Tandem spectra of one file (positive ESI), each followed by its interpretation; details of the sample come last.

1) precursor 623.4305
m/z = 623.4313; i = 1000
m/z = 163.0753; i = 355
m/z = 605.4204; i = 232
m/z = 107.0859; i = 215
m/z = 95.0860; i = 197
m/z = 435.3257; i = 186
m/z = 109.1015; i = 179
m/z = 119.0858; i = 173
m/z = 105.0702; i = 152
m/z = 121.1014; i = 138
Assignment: Composition C39H59O6+; not identified further. Retention 333 s.
Peak assignments: 623.4313 = C39H59O6+ precursor | 605.4204 = C39H57O5+ | 435.3257 = C30H43O2+ | 163.0753 = C10H11O2+ | 121.1014 = C9H13+ | 119.0858 = C9H11+ | 109.1015 = C8H13+ | 107.0859 = C8H11+ | 105.0702 = C8H9+ | 95.0860 = C7H11+

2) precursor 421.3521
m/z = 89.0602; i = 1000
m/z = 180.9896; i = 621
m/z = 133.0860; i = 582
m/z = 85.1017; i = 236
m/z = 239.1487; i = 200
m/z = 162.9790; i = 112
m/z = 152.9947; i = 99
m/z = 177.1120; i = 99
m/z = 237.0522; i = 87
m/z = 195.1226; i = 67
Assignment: C23H49O6+; most likely C23H48O6 as [M+H]+. No structure assigned. Class: Organooxygen compounds. Retention 336 s.
Peak assignments: 239.1487 = C10H23O6+ | 195.1226 = C8H19O5+ | 85.1017 = C6H13+
Structure candidates for C23H48O6 [M+H]+, most likely first: 2-[2-[2-[2-(2-tridecoxyethoxy)ethoxy]ethoxy]ethoxy]ethanol, CCCCCCCCCCCCCOCCOCCOCCOCCOCCO, p=0.30 | other, p=0.70

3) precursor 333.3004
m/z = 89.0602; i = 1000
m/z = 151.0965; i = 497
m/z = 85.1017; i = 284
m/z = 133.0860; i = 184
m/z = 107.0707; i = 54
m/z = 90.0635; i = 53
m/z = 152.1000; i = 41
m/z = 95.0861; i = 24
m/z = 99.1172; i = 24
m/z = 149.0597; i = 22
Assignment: Composition C19H41O4+; not identified further. Retention 337 s.
Peak assignments: 151.0965 = C6H15O4+ | 107.0707 = C4H11O3+ | 85.1017 = C6H13+

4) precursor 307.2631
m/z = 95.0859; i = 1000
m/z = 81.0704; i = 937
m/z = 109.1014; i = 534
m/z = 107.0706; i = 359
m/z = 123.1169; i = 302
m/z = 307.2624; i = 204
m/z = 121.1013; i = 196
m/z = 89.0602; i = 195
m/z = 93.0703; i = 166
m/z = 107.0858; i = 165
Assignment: Composition C20H35O2+; not identified further. Class: Fatty Acyls. Retention 338 s.
Peak assignments: 307.2624 = C20H35O2+ precursor | 123.1169 = C9H15+ | 121.1013 = C9H13+ | 109.1014 = C8H13+ | 107.0858 = C8H11+ | 95.0859 = C7H11+ | 93.0703 = C7H9+ | 81.0704 = C6H9+

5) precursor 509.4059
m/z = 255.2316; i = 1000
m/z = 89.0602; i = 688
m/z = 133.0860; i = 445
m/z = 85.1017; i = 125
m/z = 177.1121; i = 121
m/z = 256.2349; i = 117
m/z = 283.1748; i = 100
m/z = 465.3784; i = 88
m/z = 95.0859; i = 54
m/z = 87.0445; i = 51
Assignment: C27H57O8+; most likely C27H56O8 as [M+H]+. No structure assigned. Class: Organooxygen compounds. Retention 339 s.
Peak assignments: 465.3784 = C25H53O7+ | 283.1748 = C12H27O7+ | 255.2316 = C16H31O2+ | 95.0859 = C7H11+ | 87.0445 = C4H7O2+ | 85.1017 = C6H13+
Structure candidates for C27H56O8 [M+H]+, most likely first: CCCCCCCCCCCCCOCCOCCOCCOCCOCCOCCOCCO, p=0.11 | CC(C)CCCCCCCCCCOCCOCCOCCOCCOCCOCCOCCO, p=0.05 | other, p=0.84

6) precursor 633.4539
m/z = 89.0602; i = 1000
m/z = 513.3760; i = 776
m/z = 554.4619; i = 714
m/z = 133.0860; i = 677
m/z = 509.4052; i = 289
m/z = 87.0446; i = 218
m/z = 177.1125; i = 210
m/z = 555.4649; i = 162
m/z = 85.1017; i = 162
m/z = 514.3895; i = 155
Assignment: C32H66NaO10+; most likely C32H66O10 as [M+Na]+. No structure assigned. Another ion of the same compound would help confirm this. Retention 346 s.
Peak assignments: 513.3760 = C27H54NaO7+ | 509.4052 = C27H57O8+ | 177.1125 = C8H17O4+ | 133.0860 = C6H13O3+ | 89.0602 = C4H9O2+ | 87.0446 = C4H7O2+ | 85.1017 = C6H13+

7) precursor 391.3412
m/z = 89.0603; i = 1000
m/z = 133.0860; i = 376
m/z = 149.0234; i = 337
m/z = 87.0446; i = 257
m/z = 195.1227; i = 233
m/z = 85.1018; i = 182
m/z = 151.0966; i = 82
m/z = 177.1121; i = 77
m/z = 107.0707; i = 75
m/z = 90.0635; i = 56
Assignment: Composition C22H47O5+; not identified further. Retention 348 s.
Peak assignments: 195.1227 = C8H19O5+ | 151.0966 = C6H15O4+ | 107.0707 = C4H11O3+ | 87.0446 = C4H7O2+ | 85.1018 = C6H13+

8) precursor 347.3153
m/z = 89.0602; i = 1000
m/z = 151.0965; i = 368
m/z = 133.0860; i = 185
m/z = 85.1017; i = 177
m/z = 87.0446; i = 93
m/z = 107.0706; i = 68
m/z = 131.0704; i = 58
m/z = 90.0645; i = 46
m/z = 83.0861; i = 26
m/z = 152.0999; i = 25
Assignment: Composition C20H43O4+; not identified further. Class: Organooxygen compounds. Retention 348 s.
Peak assignments: 151.0965 = C6H15O4+ | 131.0704 = C6H11O3+ | 107.0706 = C4H11O3+ | 87.0446 = C4H7O2+ | 85.1017 = C6H13+

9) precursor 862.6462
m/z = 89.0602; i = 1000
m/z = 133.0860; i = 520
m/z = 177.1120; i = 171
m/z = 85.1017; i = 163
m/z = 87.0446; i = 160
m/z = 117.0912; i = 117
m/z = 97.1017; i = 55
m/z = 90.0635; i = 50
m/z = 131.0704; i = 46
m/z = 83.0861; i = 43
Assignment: C43H92NO15+; most likely C43H88O15 as [M+NH4]+. No structure assigned. Class: Organooxygen compounds. Retention 349 s.
Peak assignments: 177.1120 = C8H17O4+ | 133.0860 = C6H13O3+ | 131.0704 = C6H11O3+ | 117.0912 = C6H13O2+ | 97.1017 = C7H13+ | 89.0602 = C4H9O2+ | 87.0446 = C4H7O2+ | 85.1017 = C6H13+ | 83.0861 = C6H11+
Structure candidates for C43H88O15 [M+NH4]+, most likely first: CCCCCCCCCCCCCCCOCCOCCOCCOCCOCCOCCOCCOCCOCCOCCOCCOCCOCCOCCO, p=0.30 | other, p=0.70

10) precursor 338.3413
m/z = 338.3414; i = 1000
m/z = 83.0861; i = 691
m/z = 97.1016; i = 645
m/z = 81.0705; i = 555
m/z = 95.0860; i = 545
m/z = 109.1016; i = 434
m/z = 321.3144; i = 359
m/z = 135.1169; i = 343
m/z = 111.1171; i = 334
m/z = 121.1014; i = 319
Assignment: Composition C22H44NO+; not identified further. Class: Fatty Acyls. Retention 353 s.
Peak assignments: 338.3414 = C22H44NO+ precursor | 321.3144 = C22H41O+ | 135.1169 = C10H15+ | 121.1014 = C9H13+ | 111.1171 = C8H15+ | 109.1016 = C8H13+ | 97.1016 = C7H13+ | 95.0860 = C7H11+ | 83.0861 = C6H11+ | 81.0705 = C6H9+

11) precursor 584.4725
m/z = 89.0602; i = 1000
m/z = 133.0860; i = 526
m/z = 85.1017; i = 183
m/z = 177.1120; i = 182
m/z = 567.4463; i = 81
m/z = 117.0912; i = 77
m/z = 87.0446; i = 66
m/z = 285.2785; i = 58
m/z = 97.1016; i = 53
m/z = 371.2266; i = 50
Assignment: Composition C30H66NO9+; not identified further. Retention 362 s.
Peak assignments: 567.4463 = C30H63O9+ | 371.2266 = C16H35O9+ | 285.2785 = C18H37O2+ | 177.1120 = C8H17O4+ | 133.0860 = C6H13O3+ | 117.0912 = C6H13O2+ | 97.1016 = C7H13+ | 89.0602 = C4H9O2+ | 87.0446 = C4H7O2+ | 85.1017 = C6H13+

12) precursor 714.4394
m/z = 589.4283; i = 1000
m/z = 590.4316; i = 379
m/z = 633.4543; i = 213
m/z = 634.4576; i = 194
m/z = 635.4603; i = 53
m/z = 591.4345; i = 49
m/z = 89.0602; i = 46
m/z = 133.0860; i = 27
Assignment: Not annotated. Retention 364 s.

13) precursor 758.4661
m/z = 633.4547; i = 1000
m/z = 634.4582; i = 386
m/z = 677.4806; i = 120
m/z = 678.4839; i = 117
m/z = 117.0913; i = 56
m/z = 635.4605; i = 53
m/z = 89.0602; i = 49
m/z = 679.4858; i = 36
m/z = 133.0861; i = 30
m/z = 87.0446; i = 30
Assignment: Unassigned. Retention 365 s.

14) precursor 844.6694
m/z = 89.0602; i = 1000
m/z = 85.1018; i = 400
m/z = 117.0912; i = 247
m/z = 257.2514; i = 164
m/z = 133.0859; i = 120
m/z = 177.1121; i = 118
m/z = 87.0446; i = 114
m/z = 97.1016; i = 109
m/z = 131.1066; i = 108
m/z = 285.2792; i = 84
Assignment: C44H94NO13+; most likely C44H90O13 as [M+NH4]+. No structure assigned. Retention 376 s.
Peak assignments: 285.2792 = C18H37O2+ | 131.1066 = C7H15O2+ | 117.0912 = C6H13O2+ | 97.1016 = C7H13+ | 87.0446 = C4H7O2+ | 85.1018 = C6H13+
Structure candidates for C44H90O13 [M+NH4]+, most likely first: CCCCCCCCCCCCCCOCC(C)OCC(C)OCC(C)OCC(C)OCC(C)OCC(C)OCCOCCOCCOCCOCCOCCO, p=0.11 | other, p=0.89

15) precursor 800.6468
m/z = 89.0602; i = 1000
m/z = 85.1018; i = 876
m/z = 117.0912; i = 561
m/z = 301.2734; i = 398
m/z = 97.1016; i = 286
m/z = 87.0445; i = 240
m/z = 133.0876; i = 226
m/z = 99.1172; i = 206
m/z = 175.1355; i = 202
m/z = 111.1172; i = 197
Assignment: Composition C42H90NO12+; not identified further. Retention 377 s.
Peak assignments: 301.2734 = C18H37O3+ | 175.1355 = C12H17N+• | 117.0912 = C6H13O2+ | 111.1172 = C8H15+ | 99.1172 = C7H15+ | 97.1016 = C7H13+ | 87.0445 = C4H7O2+ | 85.1018 = C6H13+

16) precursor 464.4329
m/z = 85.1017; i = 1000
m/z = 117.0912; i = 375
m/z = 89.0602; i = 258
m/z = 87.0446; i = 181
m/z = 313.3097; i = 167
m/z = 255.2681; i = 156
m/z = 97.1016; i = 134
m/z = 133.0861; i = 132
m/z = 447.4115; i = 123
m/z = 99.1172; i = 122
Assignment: C26H58NO5+; most likely C26H54O5 as [M+NH4]+. No structure assigned. Class: Organooxygen compounds. Retention 379 s.
Peak assignments: 255.2681 = C17H35O+ | 117.0912 = C6H13O2+ | 99.1172 = C7H15+ | 97.1016 = C7H13+ | 87.0446 = C4H7O2+ | 85.1017 = C6H13+
Structure candidates for C26H54O5 [M+NH4]+, most likely first: CCCCCCCCCCCCCCOCC(C)OCC(C)OCC(C)OCC(C)O (in silico), p=0.19 | other, p=0.81

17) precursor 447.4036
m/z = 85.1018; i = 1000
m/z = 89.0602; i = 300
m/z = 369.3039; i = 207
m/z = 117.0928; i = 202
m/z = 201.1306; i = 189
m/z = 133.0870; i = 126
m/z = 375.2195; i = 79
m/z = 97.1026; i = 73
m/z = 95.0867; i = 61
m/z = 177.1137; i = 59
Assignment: Composition C26H55O5+; not identified further. Another ion of the same compound would help confirm this. Retention 380 s.
Peak assignments: 85.1018 = C6H13+

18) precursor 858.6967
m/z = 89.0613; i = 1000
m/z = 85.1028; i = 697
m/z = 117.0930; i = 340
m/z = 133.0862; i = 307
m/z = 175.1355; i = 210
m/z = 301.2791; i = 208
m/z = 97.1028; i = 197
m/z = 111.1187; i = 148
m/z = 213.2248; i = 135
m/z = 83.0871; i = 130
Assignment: Not annotated. Retention 385 s.

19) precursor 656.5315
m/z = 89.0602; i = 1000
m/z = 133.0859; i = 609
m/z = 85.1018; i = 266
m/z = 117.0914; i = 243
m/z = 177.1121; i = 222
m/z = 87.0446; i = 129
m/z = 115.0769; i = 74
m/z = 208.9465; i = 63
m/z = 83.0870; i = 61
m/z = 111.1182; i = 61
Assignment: Composition C34H74NO10+; not identified further. Retention 395 s.
Peak assignments: 117.0914 = C6H13O2+ | 87.0446 = C4H7O2+ | 85.1018 = C6H13+

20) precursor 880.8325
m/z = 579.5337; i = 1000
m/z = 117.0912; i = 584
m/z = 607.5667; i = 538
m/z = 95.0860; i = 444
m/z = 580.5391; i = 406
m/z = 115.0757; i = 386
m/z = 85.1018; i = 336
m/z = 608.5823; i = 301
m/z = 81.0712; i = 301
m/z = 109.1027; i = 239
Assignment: Lipid: TG 52:0 (C55H106O6, [M+NH4]+). Retention 404 s.
Peak assignments: 607.5667 = C39H75O4+ | 579.5337 = C37H71O4+ | 117.0912 = C6H13O2+ | 115.0757 = C6H11O2+ | 95.0860 = C7H11+ | 85.1018 = C6H13+

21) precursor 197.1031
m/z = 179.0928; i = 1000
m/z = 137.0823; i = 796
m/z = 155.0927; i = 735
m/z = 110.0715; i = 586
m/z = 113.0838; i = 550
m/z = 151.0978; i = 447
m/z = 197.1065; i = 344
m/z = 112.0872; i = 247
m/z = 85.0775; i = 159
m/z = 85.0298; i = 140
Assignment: C8H13N4O2+; most likely C8H12N4O2 as [M+H]+. No structure assigned. Retention 421 s.
Peak assignments: 179.0928 = C8H11N4O+ | 155.0927 = C6H11N4O+ | 151.0978 = C7H11N4+ | 137.0823 = C6H9N4+ | 112.0872 = C5H10N3+ | 110.0715 = C5H8N3+

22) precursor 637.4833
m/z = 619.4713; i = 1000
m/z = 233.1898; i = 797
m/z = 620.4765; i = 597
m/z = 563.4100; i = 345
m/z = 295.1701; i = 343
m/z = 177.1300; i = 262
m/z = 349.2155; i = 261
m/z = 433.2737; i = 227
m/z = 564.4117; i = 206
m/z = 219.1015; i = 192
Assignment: No confident match or formula. Retention 429 s.

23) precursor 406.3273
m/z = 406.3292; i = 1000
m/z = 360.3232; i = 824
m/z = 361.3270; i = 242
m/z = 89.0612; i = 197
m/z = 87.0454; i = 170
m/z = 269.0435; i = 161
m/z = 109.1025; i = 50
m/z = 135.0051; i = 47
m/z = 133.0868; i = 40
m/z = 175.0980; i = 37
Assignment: Unassigned. Retention 432 s.

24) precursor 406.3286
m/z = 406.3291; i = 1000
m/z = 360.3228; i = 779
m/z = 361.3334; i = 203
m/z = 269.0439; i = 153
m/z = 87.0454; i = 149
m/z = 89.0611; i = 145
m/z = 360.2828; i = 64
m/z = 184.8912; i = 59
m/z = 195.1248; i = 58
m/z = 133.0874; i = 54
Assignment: Unassigned. Retention 438 s.

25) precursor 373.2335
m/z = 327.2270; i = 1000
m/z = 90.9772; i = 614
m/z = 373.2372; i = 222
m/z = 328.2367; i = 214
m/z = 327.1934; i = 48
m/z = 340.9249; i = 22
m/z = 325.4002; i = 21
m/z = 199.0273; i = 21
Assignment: No confident match or formula. Retention 439 s.

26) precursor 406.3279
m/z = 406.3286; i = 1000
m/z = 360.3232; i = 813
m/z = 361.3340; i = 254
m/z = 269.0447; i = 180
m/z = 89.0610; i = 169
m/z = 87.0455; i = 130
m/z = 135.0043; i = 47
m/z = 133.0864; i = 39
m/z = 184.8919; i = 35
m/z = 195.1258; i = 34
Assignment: Not annotated. Retention 444 s.

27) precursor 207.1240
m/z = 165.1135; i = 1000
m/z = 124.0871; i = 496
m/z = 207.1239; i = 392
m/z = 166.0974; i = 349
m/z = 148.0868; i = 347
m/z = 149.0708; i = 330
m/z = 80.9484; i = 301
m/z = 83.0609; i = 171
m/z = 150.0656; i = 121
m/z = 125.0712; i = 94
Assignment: Composition C10H15N4O+; not identified further. Retention 465 s.
Peak assignments: 207.1239 = C10H15N4O+ precursor | 166.0974 = C8H12N3O+ | 165.1135 = C8H13N4+ | 150.0656 = C7H8N3O+ | 149.0708 = C8H9N2O+ | 148.0868 = C8H10N3+ | 125.0712 = C6H9N2O+ | 124.0871 = C6H10N3+ | 83.0609 = C4H7N2+

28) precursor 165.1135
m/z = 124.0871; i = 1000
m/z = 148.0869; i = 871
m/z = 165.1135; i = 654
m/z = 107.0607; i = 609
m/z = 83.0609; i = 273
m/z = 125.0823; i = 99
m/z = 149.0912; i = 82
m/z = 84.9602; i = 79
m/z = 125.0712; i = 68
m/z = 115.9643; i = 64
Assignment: Composition C8H13N4+; not identified further. Retention 467 s.
Peak assignments: 165.1135 = C8H13N4+ precursor | 148.0869 = C8H10N3+ | 125.0823 = C5H9N4+ | 124.0871 = C6H10N3+ | 107.0607 = C6H7N2+ | 83.0609 = C4H7N2+

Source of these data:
Source: Homo sapiens
Mass spectrometer: Q Exactive
Preparation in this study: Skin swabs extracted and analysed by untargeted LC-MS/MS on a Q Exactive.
Material: skin swab
Project: MS Person Group 2
Accession: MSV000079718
